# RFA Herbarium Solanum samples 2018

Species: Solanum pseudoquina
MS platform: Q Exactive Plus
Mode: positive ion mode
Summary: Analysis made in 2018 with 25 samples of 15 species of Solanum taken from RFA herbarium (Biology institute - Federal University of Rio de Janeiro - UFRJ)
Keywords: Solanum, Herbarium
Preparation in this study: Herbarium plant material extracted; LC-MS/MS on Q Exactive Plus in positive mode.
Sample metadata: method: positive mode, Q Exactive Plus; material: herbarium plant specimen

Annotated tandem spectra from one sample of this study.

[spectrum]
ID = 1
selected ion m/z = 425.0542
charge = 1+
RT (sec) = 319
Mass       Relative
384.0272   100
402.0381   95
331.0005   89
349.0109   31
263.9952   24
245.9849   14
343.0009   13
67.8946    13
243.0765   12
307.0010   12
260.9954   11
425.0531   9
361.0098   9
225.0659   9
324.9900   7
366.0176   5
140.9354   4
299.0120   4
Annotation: No confident match or formula.

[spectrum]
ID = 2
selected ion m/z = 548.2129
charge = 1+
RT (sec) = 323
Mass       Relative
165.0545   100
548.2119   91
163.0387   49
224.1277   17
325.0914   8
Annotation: The ion is best explained as C27H34NO11+.
Peaks:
- 163.0387 C9H7O3+
- 165.0545 C9H9O3+
- 224.1277 C12H18NO3+
- 325.0914 C15H17O8+
- 548.2119 C27H34NO11+ precursor

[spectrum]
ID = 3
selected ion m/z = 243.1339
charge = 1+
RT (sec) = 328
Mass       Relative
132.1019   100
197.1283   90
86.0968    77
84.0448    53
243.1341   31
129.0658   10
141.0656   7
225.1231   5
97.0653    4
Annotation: C11H19N2O4+; most likely C11H18N2O4 as [M+H]+. No structure assigned. Confidence 0.82.
Ranked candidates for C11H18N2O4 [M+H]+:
- 0.05 3-(5-butan-2-yl-3,6-dioxopiperazin-2-yl)propanoic acid, CCC(C)C1NC(=O)C(CCC(=O)O)NC1=O
- 0.05 PyroglutamylIsoleucine, CCC(C)C(NC(=O)C1CCC(=O)N1)C(=O)O
- 0.05 Pyroglutamylleucine, CC(C)CC(NC(=O)C1CCC(=O)N1)C(=O)O
- 0.85 other
Peaks:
- 84.0448 C4H6NO+
- 86.0968 C5H12N+
- 97.0653 C6H9O+
- 129.0658 C5H9N2O2+
- 132.1019 C6H14NO2+
- 141.0656 C6H9N2O2+
- 197.1283 C10H17N2O2+ loss of CH2O2
- 225.1231 C11H17N2O3+ loss of H2O
- 243.1341 C11H19N2O4+ precursor
